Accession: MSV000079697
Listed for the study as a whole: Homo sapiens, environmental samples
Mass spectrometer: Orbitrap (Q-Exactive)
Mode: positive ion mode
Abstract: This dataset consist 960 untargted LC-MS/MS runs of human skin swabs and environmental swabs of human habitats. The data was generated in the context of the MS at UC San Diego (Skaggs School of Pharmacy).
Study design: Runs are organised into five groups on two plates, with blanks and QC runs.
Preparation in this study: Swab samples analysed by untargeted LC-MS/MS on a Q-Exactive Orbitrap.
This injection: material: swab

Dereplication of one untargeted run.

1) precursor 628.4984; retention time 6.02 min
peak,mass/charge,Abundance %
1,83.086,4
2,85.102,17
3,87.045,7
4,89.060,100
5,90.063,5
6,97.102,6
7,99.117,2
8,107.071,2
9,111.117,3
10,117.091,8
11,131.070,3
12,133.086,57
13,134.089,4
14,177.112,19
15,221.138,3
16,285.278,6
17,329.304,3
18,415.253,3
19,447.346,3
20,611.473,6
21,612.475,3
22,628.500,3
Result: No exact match. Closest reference: Polidocanol, CCCCCCCCCCCCOCCOCCOCCOCCOCCOCCOCCOCCOCCO ([M+NH4]+ 600.4681), shifted by +28.0313 (+C2H4). Formula C32H66O10, [M+NH4]+. Suggests C2H4 more (chain two carbons longer, or two methyls). Treat the relationship as a lead only.
Peaks:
628.500: C32H70NO10+ (precursor)
611.473: C32H67O10+ loss of NH3
415.253: C18H39O10+
329.304: C20H41O3+
285.278: C18H37O2+
221.138: C10H21O5+
177.112: C8H17O4+
133.086: C6H13O3+
131.070: C6H11O3+
117.091: C6H13O2+
111.117: C8H15+
107.071: C4H11O3+
99.117: C7H15+
97.102: C7H13+
89.060: C4H9O2+
87.045: C4H7O2+
85.102: C6H13+
83.086: C6H11+

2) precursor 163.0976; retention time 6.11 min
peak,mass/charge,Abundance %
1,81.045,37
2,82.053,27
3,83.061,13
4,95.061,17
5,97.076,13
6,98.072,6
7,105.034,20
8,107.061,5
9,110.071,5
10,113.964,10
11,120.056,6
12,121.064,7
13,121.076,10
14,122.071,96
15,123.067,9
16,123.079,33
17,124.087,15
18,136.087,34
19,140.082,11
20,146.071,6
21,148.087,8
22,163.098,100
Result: The ion is C8H11N4+.
Peaks:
163.098: C8H11N4+ (precursor)
146.071: C8H8N3+ loss of NH3
136.087: C7H10N3+ loss of HCN
124.087: C6H10N3+ loss of C2HN
123.079: C6H9N3+•
123.067: C5H7N4+ loss of C3H4
122.071: C6H8N3+ loss of C2H3N
121.076: C7H9N2+ loss of CH2N2
120.056: C6H6N3+ loss of C2H5N
110.071: C5H8N3+ loss of C3H3N
107.061: C6H7N2+ loss of C2H4N2
98.072: C4H8N3+ loss of C4H3N
97.076: C5H9N2+ loss of C3H2N2
95.061: C5H7N2+ loss of C3H4N2
83.061: C4H7N2+ loss of C4H4N2
81.045: C4H5N2+ loss of C4H6N2

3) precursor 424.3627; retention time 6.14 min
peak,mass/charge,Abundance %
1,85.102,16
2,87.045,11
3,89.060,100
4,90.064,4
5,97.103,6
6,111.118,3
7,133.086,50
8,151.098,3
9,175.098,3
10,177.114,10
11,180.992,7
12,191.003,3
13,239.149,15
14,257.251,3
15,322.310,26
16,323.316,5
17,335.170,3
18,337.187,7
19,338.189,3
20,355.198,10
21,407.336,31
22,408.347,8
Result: The ion is C22H50NO6+. Likely class: Organooxygen compounds.
Peaks:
407.336: C22H47O6+ loss of NH3
322.310: C21H40NO+ loss of CH10O5
239.149: C10H23O6+ loss of C12H27N
85.102: C6H13+

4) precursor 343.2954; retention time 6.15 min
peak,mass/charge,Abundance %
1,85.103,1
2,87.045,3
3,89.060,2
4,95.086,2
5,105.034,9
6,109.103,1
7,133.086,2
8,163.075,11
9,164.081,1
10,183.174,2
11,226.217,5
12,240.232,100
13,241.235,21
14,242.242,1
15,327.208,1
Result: The ion is C19H39N2O3+.
Peaks:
240.232: C15H30NO+ loss of C4H9NO2
226.217: C14H28NO+ loss of C5H11NO2
163.075: C10H11O2+ loss of C9H28N2O
105.034: C7H5O+

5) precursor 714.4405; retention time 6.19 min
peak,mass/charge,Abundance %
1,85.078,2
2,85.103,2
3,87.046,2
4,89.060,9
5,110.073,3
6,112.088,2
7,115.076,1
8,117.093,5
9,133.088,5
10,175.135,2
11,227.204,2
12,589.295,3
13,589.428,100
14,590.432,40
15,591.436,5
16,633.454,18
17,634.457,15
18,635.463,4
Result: No confident match or formula.

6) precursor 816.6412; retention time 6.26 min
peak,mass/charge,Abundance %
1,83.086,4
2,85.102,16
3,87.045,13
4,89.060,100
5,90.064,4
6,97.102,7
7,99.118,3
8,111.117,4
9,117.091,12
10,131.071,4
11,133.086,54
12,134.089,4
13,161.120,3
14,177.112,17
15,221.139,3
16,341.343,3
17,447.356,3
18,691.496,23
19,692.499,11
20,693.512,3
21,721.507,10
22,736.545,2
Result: Ion C42H90NO13+, likely [M+NH4]+ of C42H86O13; structure open. Likely class: Organooxygen compounds.
Structure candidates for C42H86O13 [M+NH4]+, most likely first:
0.30 CCCCCCCCCCCCCCCCCCOCCOCCOCCOCCOCCOCCOCCOCCOCCOCCOCCOCCO
0.70 something else
Peaks:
177.112: C8H17O4+
133.086: C6H13O3+
117.091: C6H13O2+
97.102: C7H13+
89.060: C4H9O2+
87.045: C4H7O2+
85.102: C6H13+
83.086: C6H11+

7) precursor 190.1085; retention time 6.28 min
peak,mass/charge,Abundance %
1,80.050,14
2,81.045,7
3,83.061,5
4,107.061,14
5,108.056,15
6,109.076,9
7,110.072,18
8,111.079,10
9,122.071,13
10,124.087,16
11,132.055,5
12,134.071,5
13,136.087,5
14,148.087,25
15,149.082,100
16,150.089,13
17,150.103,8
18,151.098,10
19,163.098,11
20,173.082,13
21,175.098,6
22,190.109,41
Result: The ion is C9H12N5+.
Peaks:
190.109: C9H12N5+ (precursor)
173.082: C9H9N4+ loss of NH3
163.098: C8H11N4+ loss of HCN
151.098: C7H11N4+ loss of C2HN
150.103: C8H12N3+ loss of CN2
149.082: C7H9N4+ loss of C2H3N
148.087: C8H10N3+ loss of CH2N2
136.087: C7H10N3+ loss of C2H2N2
134.071: C7H8N3+ loss of C2H4N2
132.055: C7H6N3+ loss of C2H6N2
124.087: C6H10N3+ loss of C3H2N2
122.071: C6H8N3+ loss of C3H4N2
110.072: C5H8N3+ loss of C4H4N2
109.076: C6H9N2+ loss of C3H3N3
108.056: C5H6N3+ loss of C4H6N2
107.061: C6H7N2+ loss of C3H5N3
83.061: C4H7N2+ loss of C5H5N3
81.045: C4H5N2+ loss of C5H7N3
80.050: C5H6N+ loss of C4H6N4

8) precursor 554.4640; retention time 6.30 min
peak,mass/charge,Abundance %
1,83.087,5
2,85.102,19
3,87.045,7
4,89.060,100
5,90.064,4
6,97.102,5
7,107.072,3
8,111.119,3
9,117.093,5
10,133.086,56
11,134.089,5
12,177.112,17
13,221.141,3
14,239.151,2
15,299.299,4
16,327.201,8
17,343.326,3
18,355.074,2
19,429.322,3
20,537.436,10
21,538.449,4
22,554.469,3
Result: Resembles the [M+NH4]+ spectrum of Polidocanol (CCCCCCCCCCCCOCCOCCOCCOCCOCCOCCOCCOCCOCCO, m/z 600.4681); the precursor differs by -CH2O2. So [M+NH4]+ of C29H60O8. The formula is firmer than the structure.
Peaks:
554.469: C29H64NO8+ (precursor)
537.436: C29H61O8+ loss of NH3
327.201: C14H31O8+
97.102: C7H13+
87.045: C4H7O2+
85.102: C6H13+

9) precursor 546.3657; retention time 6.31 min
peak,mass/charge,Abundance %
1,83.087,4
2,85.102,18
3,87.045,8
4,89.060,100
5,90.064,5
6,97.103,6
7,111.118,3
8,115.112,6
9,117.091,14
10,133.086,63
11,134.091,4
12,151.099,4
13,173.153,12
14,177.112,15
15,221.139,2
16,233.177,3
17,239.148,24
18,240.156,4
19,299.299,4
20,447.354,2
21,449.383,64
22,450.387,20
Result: Ion C25H56NO9S+, likely [M+NH4]+ of C25H52O9S; structure open.
Structure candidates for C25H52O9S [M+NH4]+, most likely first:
0.47 CCCCCCCCCCCCCCCOCCOCCOCCOCCOCCOS(=O)(=O)O
0.53 something else
Peaks:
449.383: C25H53O6+ loss of H3NO3S
239.148: C10H23O6+
177.112: C8H17O4+
173.153: C10H21O2+
133.086: C6H13O3+
117.091: C6H13O2+
115.112: C7H15O+
89.060: C4H9O2+
87.045: C4H7O2+
85.102: C6H13+

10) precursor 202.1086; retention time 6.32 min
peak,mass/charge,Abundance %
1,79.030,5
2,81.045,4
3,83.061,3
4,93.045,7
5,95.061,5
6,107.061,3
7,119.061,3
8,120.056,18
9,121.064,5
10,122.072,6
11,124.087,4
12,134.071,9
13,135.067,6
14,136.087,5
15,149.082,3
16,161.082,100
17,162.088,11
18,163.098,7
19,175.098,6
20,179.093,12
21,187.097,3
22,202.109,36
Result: The ion is C10H12N5+.
Peaks:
202.109: C10H12N5+ (precursor)
175.098: C9H11N4+ loss of HCN
163.098: C8H11N4+ loss of C2HN
161.082: C8H9N4+ loss of C2H3N
136.087: C7H10N3+ loss of C3H2N2
135.067: C6H7N4+ loss of C4H5N
134.071: C7H8N3+ loss of C3H4N2
122.072: C6H8N3+ loss of C4H4N2
120.056: C6H6N3+ loss of C4H6N2
95.061: C5H7N2+ loss of C5H5N3
93.045: C5H5N2+ loss of C5H7N3
81.045: C4H5N2+ loss of C6H7N3
79.030: C4H3N2+ loss of C6H9N3

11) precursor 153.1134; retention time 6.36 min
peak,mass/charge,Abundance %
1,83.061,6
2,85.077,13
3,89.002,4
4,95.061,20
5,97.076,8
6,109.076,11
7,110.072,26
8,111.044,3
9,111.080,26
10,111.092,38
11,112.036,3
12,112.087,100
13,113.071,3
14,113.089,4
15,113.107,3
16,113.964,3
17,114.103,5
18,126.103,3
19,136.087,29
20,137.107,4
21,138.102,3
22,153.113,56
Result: The ion is C7H13N4+.
Peaks:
153.113: C7H13N4+ (precursor)
136.087: C7H10N3+ loss of NH3
114.103: C5H12N3+ loss of C2HN
112.087: C5H10N3+ loss of C2H3N
111.092: C6H11N2+ loss of CH2N2
110.072: C5H8N3+ loss of C2H5N
109.076: C6H9N2+ loss of CH4N2
97.076: C5H9N2+ loss of C2H4N2
95.061: C5H7N2+ loss of C2H6N2
85.077: C4H9N2+ loss of C3H4N2
83.061: C4H7N2+ loss of C3H6N2

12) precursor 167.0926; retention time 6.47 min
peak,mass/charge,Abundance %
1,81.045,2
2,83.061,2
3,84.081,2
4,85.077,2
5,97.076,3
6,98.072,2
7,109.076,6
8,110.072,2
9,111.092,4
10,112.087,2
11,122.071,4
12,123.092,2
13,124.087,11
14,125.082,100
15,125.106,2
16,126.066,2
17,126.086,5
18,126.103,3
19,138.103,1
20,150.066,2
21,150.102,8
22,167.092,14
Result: Ion C7H11N4O+, likely [M+H]+ of C7H10N4O; structure open.
Structure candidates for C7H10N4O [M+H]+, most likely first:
0.06 CC(=O)Nc1nc(C)nc(C)n1 (in silico)
0.05 CC(=O)Nc1nnc(C)c(C)n1 (in silico)
0.04 N-[6-(methylamino)pyrimidin-4-yl]acetamide, CNc1cc(NC(C)=O)ncn1
0.85 something else
Peaks:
167.092: C7H11N4O+ (precursor)
125.082: C5H9N4+ loss of C2H2O
124.087: C6H10N3+ loss of HNCO
109.076: C6H9N2+ loss of CH2N2O

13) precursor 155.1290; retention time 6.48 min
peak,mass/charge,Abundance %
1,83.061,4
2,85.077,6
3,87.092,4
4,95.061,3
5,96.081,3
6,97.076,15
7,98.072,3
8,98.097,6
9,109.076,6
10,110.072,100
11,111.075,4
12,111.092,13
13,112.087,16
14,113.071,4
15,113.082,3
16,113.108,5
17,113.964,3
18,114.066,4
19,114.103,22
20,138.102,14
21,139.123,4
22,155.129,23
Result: Ion C7H15N4+, likely [M+H]+ of C7H14N4; structure open.
Peaks:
155.129: C7H15N4+ (precursor)
138.102: C7H12N3+ loss of NH3
114.103: C5H12N3+ loss of C2H3N
113.108: C6H13N2+ loss of CH2N2
112.087: C5H10N3+ loss of C2H5N
111.092: C6H11N2+ loss of CH4N2
110.072: C5H8N3+ loss of C2H7N
109.076: C6H9N2+ loss of CH6N2
98.097: C6H12N+ loss of CH3N3
97.076: C5H9N2+ loss of C2H6N2
85.077: C4H9N2+ loss of C3H6N2

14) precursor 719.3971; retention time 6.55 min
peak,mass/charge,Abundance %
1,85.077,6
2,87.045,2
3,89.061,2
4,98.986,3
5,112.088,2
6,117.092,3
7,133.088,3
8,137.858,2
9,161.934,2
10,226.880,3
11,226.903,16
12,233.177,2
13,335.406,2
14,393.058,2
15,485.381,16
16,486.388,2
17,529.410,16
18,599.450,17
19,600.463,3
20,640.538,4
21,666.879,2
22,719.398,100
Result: No annotation.

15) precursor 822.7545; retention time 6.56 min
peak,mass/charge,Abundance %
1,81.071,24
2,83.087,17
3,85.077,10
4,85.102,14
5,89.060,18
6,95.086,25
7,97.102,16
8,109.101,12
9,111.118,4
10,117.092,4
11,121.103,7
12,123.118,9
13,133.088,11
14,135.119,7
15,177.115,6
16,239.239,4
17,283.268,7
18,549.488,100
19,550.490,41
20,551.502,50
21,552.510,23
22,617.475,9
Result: [M+NH4]+ of TG 48:1, C51H96O6 (rule-based lipid annotation). Sum composition; the individual chains are not resolved.
Peaks:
551.502: C35H67O4+
549.488: C35H65O4+
109.101: C8H13+
97.102: C7H13+
95.086: C7H11+
85.102: C6H13+
81.071: C6H9+

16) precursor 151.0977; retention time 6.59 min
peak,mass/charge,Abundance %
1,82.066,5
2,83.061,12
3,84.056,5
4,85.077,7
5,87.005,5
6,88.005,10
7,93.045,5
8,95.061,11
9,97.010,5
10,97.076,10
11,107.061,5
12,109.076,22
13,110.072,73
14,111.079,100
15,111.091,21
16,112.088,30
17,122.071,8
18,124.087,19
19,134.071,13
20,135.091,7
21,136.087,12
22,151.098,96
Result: The ion is C7H11N4+. May be an in-source fragment.
Peaks:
151.098: C7H11N4+ (precursor)
134.071: C7H8N3+ loss of NH3
124.087: C6H10N3+ loss of HCN
122.071: C6H8N3+ loss of CH3N
112.088: C5H10N3+ loss of C2HN
111.091: C6H11N2+ loss of CN2
110.072: C5H8N3+ loss of C2H3N
109.076: C6H9N2+ loss of CH2N2
107.061: C6H7N2+ loss of CH4N2
97.076: C5H9N2+ loss of C2H2N2
95.061: C5H7N2+ loss of C2H4N2
93.045: C5H5N2+ loss of C2H6N2
85.077: C4H9N2+ loss of C3H2N2
84.056: C3H6N3+ loss of C4H5N
83.061: C4H7N2+ loss of C3H4N2
82.066: C5H8N+ loss of C2H3N3

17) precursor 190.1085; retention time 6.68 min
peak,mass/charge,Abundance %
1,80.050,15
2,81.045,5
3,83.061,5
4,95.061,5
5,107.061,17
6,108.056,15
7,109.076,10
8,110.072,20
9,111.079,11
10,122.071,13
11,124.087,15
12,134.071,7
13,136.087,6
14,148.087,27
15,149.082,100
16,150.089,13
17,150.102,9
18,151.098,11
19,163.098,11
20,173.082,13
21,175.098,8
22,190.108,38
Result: The ion is C9H12N5+.
Peaks:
190.108: C9H12N5+ (precursor)
173.082: C9H9N4+ loss of NH3
163.098: C8H11N4+ loss of HCN
151.098: C7H11N4+ loss of C2HN
150.102: C8H12N3+ loss of CN2
149.082: C7H9N4+ loss of C2H3N
148.087: C8H10N3+ loss of CH2N2
136.087: C7H10N3+ loss of C2H2N2
134.071: C7H8N3+ loss of C2H4N2
124.087: C6H10N3+ loss of C3H2N2
122.071: C6H8N3+ loss of C3H4N2
110.072: C5H8N3+ loss of C4H4N2
109.076: C6H9N2+ loss of C3H3N3
108.056: C5H6N3+ loss of C4H6N2
107.061: C6H7N2+ loss of C3H5N3
95.061: C5H7N2+ loss of C4H5N3
83.061: C4H7N2+ loss of C5H5N3
81.045: C4H5N2+ loss of C5H7N3
80.050: C5H6N+ loss of C4H6N4

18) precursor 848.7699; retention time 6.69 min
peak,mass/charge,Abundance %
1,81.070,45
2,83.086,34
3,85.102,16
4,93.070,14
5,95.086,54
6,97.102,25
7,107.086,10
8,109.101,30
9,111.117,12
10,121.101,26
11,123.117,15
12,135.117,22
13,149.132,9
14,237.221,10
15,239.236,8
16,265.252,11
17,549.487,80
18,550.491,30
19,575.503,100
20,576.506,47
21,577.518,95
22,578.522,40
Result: triacylglycerol; TG 50:2; C53H98O6; [M+NH4]+. Only the total of carbons and double bonds is known.
Peaks:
577.518: C37H69O4+
575.503: C37H67O4+
549.487: C35H65O4+
265.252: C18H33O+
239.236: C16H31O+
237.221: C16H29O+
149.132: C11H17+
135.117: C10H15+
123.117: C9H15+
121.101: C9H13+
111.117: C8H15+
109.101: C8H13+
107.086: C8H11+
97.102: C7H13+
95.086: C7H11+
93.070: C7H9+
85.102: C6H13+
83.086: C6H11+
81.070: C6H9+

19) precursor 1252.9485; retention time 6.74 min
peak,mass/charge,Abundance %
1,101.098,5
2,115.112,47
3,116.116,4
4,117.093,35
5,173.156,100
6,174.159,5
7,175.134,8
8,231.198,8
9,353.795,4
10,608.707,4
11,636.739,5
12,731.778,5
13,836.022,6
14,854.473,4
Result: Not annotated.

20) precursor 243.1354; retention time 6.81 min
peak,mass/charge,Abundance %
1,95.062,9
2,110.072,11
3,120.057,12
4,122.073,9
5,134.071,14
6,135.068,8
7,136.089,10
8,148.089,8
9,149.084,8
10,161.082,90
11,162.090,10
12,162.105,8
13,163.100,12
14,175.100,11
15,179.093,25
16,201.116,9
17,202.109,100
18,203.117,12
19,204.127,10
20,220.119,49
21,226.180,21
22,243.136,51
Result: The ion is C12H15N6+. Another ion of the same compound would help confirm this.
Peaks:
243.136: C12H15N6+ (precursor)
203.117: C10H13N5+•
202.109: C10H12N5+ loss of C2H3N
162.090: C8H10N4+•
161.082: C8H9N4+ loss of C4H6N2
134.071: C7H8N3+ loss of C5H7N3
110.072: C5H8N3+ loss of C7H7N3

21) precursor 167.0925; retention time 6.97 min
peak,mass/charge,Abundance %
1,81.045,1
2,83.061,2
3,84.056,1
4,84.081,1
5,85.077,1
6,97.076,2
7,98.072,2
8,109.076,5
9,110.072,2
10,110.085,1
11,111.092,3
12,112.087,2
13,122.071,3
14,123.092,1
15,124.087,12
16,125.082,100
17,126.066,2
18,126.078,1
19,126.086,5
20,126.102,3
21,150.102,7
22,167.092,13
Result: Ion C7H11N4O+, likely [M+H]+ of C7H10N4O; structure open. Likely class: Organonitrogen compounds.
Structure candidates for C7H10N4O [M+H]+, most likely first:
0.06 CC(=O)Nc1nc(C)nc(C)n1 (in silico)
0.05 CC(=O)Nc1nnc(C)c(C)n1 (in silico)
0.04 N-[6-(methylamino)pyrimidin-4-yl]acetamide, CNc1cc(NC(C)=O)ncn1
0.85 something else
Peaks:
167.092: C7H11N4O+ (precursor)
125.082: C5H9N4+ loss of C2H2O
124.087: C6H10N3+ loss of HNCO
109.076: C6H9N2+ loss of CH2N2O

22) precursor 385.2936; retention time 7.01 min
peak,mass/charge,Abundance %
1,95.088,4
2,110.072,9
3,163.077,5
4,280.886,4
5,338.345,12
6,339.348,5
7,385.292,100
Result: Not annotated.

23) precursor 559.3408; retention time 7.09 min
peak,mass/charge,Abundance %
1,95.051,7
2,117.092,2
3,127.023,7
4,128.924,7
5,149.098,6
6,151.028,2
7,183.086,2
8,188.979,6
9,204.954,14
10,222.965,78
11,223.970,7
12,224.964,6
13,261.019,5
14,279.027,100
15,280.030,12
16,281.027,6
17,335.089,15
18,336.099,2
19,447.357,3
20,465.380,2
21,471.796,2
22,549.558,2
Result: No confident match or formula.

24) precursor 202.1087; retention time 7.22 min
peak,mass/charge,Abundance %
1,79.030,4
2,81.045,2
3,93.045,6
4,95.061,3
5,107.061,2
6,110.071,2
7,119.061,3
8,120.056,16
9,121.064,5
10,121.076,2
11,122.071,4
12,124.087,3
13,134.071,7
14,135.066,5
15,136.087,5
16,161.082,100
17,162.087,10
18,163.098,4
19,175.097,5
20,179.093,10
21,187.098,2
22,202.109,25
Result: The ion is C10H12N5+.
Peaks:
202.109: C10H12N5+ (precursor)
175.097: C9H11N4+ loss of HCN
163.098: C8H11N4+ loss of C2HN
161.082: C8H9N4+ loss of C2H3N
136.087: C7H10N3+ loss of C3H2N2
135.066: C6H7N4+ loss of C4H5N
134.071: C7H8N3+ loss of C3H4N2
122.071: C6H8N3+ loss of C4H4N2
120.056: C6H6N3+ loss of C4H6N2
93.045: C5H5N2+ loss of C5H7N3
79.030: C4H3N2+ loss of C6H9N3

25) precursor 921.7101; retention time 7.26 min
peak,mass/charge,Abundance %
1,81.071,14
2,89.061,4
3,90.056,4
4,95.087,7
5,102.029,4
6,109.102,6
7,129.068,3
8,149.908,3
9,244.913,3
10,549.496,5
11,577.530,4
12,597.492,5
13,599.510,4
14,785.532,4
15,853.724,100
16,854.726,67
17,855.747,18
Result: Unknown.
